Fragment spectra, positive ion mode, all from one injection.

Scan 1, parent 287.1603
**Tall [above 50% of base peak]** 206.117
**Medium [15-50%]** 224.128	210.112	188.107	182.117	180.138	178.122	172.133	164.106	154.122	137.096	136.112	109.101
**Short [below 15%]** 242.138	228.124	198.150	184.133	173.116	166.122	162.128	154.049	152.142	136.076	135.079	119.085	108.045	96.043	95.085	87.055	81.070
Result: Ion C13H23N2O5+, likely [M+H]+ of C13H22N2O5; structure open. Class: Carboxylic acids and derivatives. (p = 0.94). Eluted at 5.9 min.
Peak assignments: 81.070 = C6H9+; 87.055 = C3H7N2O+; 95.085 = C7H11+; 96.043 = C5H6NO+; 108.045 = C6H6NO+; 109.101 = C8H13+; 119.085 = C9H11+; 135.079 = C9H11O+; 136.076 = C8H10NO+; 136.112 = C9H14N+; 137.096 = C9H13O+; 154.049 = C7H8NO3+; 154.122 = C9H16NO+; 162.128 = C11H16N+; 164.106 = C10H14NO+; 166.122 = C10H16NO+; 172.133 = C9H18NO2+; 173.116 = C9H17O3+; 178.122 = C11H16NO+; 180.138 = C11H18NO+; 182.117 = C10H16NO2+; 184.133 = C10H18NO2+; 188.107 = C12H14NO+ loss of CH9NO4; 206.117 = C12H16NO2+ loss of CH7NO3; 210.112 = C11H16NO3+ loss of C2H7NO2; 224.128 = C12H18NO3+ loss of CH5NO2

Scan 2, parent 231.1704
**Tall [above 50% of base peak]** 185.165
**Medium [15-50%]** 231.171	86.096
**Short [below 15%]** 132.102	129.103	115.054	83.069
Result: Ion C11H23N2O3+, likely [M+H]+ of C11H22N2O3; structure open. (p = 0.96). Eluted at 5.9 min.
Peak assignments: 86.096 = C5H12N+; 132.102 = C6H14NO2+ loss of C5H9NO; 185.165 = C10H21N2O+ loss of CH2O2; 231.171 = C11H23N2O3+ precursor

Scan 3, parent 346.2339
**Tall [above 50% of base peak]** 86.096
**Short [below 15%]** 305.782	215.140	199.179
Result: Ion C16H32N3O5+, likely [M+H]+ of C16H31N3O5; structure open. (p = 0.99). Eluted at 6.0 min.
Peak assignments: 86.096 = C5H12N+; 199.179 = C11H23N2O+

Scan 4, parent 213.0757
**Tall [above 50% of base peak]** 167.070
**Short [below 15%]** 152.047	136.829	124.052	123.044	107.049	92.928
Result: Ion C10H13O5+, likely [M+H]+ of C10H12O5; structure open. (p = 0.99). Eluted at 6.0 min.
Structure candidates for C10H12O5 [M+H]+, most likely first: 0.49 COc1cc(CC(=O)O)cc(OC)c1O; 0.51 not listed
Peak assignments: 107.049 = C7H7O+; 123.044 = C7H7O2+ loss of C3H6O3; 167.070 = C9H11O3+ loss of CH2O2

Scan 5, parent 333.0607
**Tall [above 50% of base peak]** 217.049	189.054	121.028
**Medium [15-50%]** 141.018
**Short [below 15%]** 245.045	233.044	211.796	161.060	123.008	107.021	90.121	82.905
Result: Best ion formula, uncertain: C16H13O8+. (p = 0.79). Eluted at 6.1 min.
Peak assignments: 121.028 = C7H5O2+; 141.018 = C6H5O4+; 161.060 = C10H9O2+; 189.054 = C11H9O3+; 217.049 = C12H9O4+; 233.044 = C12H9O5+

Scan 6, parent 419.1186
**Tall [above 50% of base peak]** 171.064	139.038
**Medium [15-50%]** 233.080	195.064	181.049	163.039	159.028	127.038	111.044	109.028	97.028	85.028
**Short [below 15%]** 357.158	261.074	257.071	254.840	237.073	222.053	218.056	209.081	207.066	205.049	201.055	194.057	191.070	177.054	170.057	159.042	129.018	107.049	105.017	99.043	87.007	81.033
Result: Ion C17H23O12+, likely [M+H]+ of C17H22O12; structure open. (p = 1.00). Eluted at 6.2 min.
Structure candidates for C17H22O12 [M+H]+, most likely first: 0.15 COc1cc(OC2OC(COC(=O)CC(=O)O)C(O)C(O)C2O)cc(OC)c1O (in silico); 0.85 not listed
Peak assignments: 81.033 = C5H5O+; 85.028 = C4H5O2+; 87.007 = C3H3O3+; 97.028 = C5H5O2+; 99.043 = C5H7O2+; 105.017 = C3H5O4+; 107.049 = C7H7O+; 109.028 = C6H5O2+; 111.044 = C6H7O2+; 127.038 = C6H7O3+; 129.018 = C5H5O4+; 139.038 = C7H7O3+; 159.028 = C6H7O5+; 163.039 = C9H7O3+; 171.064 = C8H11O4+; 177.054 = C10H9O3+; 181.049 = C9H9O4+; 191.070 = C11H11O3+; 195.064 = C10H11O4+; 205.049 = C11H9O4+; 209.081 = C11H13O4+; 233.080 = C13H13O4+; 261.074 = C14H13O5+

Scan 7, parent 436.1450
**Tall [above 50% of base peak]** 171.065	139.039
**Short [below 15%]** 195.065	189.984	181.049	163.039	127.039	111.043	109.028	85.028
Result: Ion C17H26NO12+, likely [M+NH4]+ of C17H22O12; structure open. (p = 0.99). Eluted at 6.2 min.
Structure candidates for C17H22O12 [M+NH4]+, most likely first: 0.15 COc1cc(OC2OC(COC(=O)CC(=O)O)C(O)C(O)C2O)cc(OC)c1O (in silico); 0.06 COc1cc(O)cc(OC)c1OC1OC(COC(=O)CC(=O)O)C(O)C(O)C1O (in silico); 0.79 not listed
Peak assignments: 85.028 = C4H5O2+; 127.039 = C6H7O3+; 139.039 = C7H7O3+; 163.039 = C9H7O3+; 171.065 = C8H11O4+; 181.049 = C9H9O4+; 195.065 = C10H11O4+

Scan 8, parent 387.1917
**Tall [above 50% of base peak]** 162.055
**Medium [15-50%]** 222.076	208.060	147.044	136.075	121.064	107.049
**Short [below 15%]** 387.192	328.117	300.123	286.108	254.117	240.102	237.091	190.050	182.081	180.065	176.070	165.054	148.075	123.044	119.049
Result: Ion C21H27N2O5+, likely [M]+ of C21H27N2O5; structure open. Class: Carboxylic acids and derivatives. (p = 0.96). Eluted at 6.8 min.
Structure candidates for C21H27N2O5 [M]+, most likely first: 0.22 C[N+](C)(C)C(Cc1ccc(O)cc1)C(=O)NC(Cc1ccc(O)cc1)C(=O)O (in silico); 0.78 not listed
Peak assignments: 107.049 = C7H7O+; 119.049 = C8H7O+; 121.064 = C8H9O+; 136.075 = C8H10NO+; 147.044 = C9H7O2+; 148.075 = C9H10NO+; 162.055 = C9H8NO2+; 176.070 = C10H10NO2+; 180.065 = C9H10NO3+; 208.060 = C10H10NO4+; 222.076 = C11H12NO4+; 237.091 = C16H13O2+; 254.117 = C16H16NO2+; 387.192 = C21H27N2O5+ precursor

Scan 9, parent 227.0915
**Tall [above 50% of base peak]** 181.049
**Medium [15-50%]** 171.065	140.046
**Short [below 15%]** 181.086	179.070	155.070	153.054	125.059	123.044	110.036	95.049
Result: Composition C11H15O5+; not identified further. (p = 1.00). Eluted at 7.0 min.
Peak assignments: 140.046 = C7H8O3+•; 171.065 = C8H11O4+ loss of C3H4O; 181.049 = C9H9O4+ loss of C2H6O

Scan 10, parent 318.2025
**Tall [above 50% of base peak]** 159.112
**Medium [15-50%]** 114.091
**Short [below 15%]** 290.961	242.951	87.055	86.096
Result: Ion C14H28N3O5+, likely [M+H]+ of C14H27N3O5; structure open. Class: Carboxylic acids and derivatives. (p = 0.96). Eluted at 7.2 min.
Structure candidates for C14H27N3O5 [M+H]+, most likely first: 0.14 Ser-Val-Leu, CC(C)CC(NC(=O)C(NC(=O)C(N)CO)C(C)C)C(=O)O; 0.12 Ser-Val-Ile, CCC(C)C(NC(=O)C(NC(=O)C(N)CO)C(C)C)C(=O)O; 0.74 not listed
Peak assignments: 86.096 = C5H12N+; 87.055 = C3H7N2O+; 114.091 = C6H12NO+; 159.112 = C7H15N2O2+

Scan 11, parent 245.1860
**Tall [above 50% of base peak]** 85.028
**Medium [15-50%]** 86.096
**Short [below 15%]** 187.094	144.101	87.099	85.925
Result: Composition C12H25N2O3+; not identified further. (p = 0.99). Eluted at 7.3 min.
Peak assignments: 85.028 = C4H5O2+; 86.096 = C5H12N+

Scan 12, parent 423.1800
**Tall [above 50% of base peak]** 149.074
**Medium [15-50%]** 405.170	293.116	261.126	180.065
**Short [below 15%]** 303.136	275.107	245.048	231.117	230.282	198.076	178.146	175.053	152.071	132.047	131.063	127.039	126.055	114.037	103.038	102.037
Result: Ion C17H31N2O8S+, likely [M+H]+ of C17H30N2O8S; structure open. (p = 0.97). Eluted at 7.5 min.
Structure candidates for C17H30N2O8S [M+H]+, most likely first: 0.11 CC(C)(CO)C(O)C(=O)NCCC(=O)NCCSC(=O)CC(O)CCC(=O)O; 0.05 CC(O)(CC(=O)O)CC(=O)SCCNC(=O)CCNC(=O)C(O)C(C)(C)CO (in silico); 0.84 not listed
Peak assignments: 102.037 = C4H8NS+; 103.038 = C4H7O3+; 114.037 = C5H8NS+; 126.055 = C6H8NO2+; 127.039 = C6H7O3+; 131.063 = C5H11N2S+; 132.047 = C5H10NOS+; 149.074 = C5H13N2OS+; 152.071 = C8H10NO2+; 180.065 = C9H10NO3+; 198.076 = C9H12NO4+; 261.126 = C11H21N2O3S+; 293.116 = C11H21N2O5S+; 303.136 = C13H23N2O4S+

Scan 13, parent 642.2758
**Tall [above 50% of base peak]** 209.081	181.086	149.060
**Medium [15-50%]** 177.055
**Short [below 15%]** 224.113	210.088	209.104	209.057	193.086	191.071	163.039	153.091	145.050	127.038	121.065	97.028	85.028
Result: Ion C30H44NO14+, likely [M+NH4]+ of C30H40O14; structure open. (p = 0.98). Eluted at 7.7 min.
Peak assignments: 85.028 = C4H5O2+; 121.065 = C8H9O+; 149.060 = C9H9O2+; 163.039 = C9H7O3+; 177.055 = C10H9O3+; 181.086 = C10H13O3+; 193.086 = C11H13O3+; 209.081 = C11H13O4+

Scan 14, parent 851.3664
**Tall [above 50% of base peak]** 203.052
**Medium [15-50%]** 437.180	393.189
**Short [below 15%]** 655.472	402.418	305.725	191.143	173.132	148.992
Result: No confident match or formula. Eluted at 7.7 min.

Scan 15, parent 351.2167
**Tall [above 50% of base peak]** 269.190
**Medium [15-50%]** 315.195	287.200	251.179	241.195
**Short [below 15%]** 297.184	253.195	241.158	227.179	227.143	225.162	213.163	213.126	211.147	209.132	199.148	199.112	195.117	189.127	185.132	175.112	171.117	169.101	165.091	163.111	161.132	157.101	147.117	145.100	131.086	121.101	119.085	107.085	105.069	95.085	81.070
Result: Level 3: related to the [M+H]+ ion of 7beta,18-Dihydroxykaurenolide, C=C1CC23CC1CCC2C1(C)CCCC2(CO)C(=O)OC(C21)C3O, with +H2O (+18.0106 Da). That gives C20H31O5+. Likely change: water added: a hydrated form, or a less dehydrated ion of the same compound. Treat the relationship as a lead only. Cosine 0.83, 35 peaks. Eluted at 7.8 min.
Peak assignments: 81.070 = C6H9+; 95.085 = C7H11+; 105.069 = C8H9+; 107.085 = C8H11+; 119.085 = C9H11+; 121.101 = C9H13+; 131.086 = C10H11+; 145.100 = C11H13+; 147.117 = C11H15+; 157.101 = C12H13+; 161.132 = C12H17+; 163.111 = C11H15O+; 169.101 = C13H13+; 171.117 = C13H15+; 175.112 = C12H15O+; 185.132 = C14H17+; 189.127 = C13H17O+; 199.148 = C15H19+; 227.179 = C17H23+; 241.158 = C17H21O+; 241.195 = C18H25+; 251.179 = C19H23+; 269.190 = C19H25O+ loss of CH6O4; 287.200 = C19H27O2+ loss of CH2O2 + H2O; 315.195 = C20H27O3+ loss of 2 H2O

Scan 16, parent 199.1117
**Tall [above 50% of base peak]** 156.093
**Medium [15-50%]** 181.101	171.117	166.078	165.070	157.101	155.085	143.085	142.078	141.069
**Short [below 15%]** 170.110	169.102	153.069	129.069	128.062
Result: Composition C14H15O+; not identified further. (p = 1.00). Eluted at 7.8 min.
Peak assignments: 128.062 = C10H8+•; 129.069 = C10H9+ loss of C4H6O; 141.069 = C11H9+ loss of C3H6O; 142.078 = C11H10+•; 143.085 = C11H11+ loss of C3H4O; 153.069 = C12H9+ loss of C2H6O; 155.085 = C12H11+ loss of C2H4O; 156.093 = C12H12+•; 157.101 = C12H13+ loss of C2H2O; 165.070 = C13H9+ loss of CH6O; 166.078 = C13H10+•; 171.117 = C13H15+ loss of CO; 181.101 = C14H13+ loss of H2O

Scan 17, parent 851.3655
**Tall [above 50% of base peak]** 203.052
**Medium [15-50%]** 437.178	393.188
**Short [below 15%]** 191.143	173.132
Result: Unknown. Eluted at 7.8 min.

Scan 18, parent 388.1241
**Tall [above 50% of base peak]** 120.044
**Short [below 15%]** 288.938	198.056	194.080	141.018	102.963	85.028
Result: Composition C16H22NO10+; not identified further. (p = 0.98). Eluted at 8.0 min.
Peak assignments: 85.028 = C4H5O2+; 120.044 = C7H6NO+; 141.018 = C6H5O4+; 194.080 = C10H12NO3+

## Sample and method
Species: Sorghum bicolor
Acquired on: Orbitrap Fusion
Sample: material: root; method: HSS T3 reversed-phase LC, positive ESI, Orbitrap Fusion; strain: accession PI56
Title: Sorghum Root Metabolomics
Accession: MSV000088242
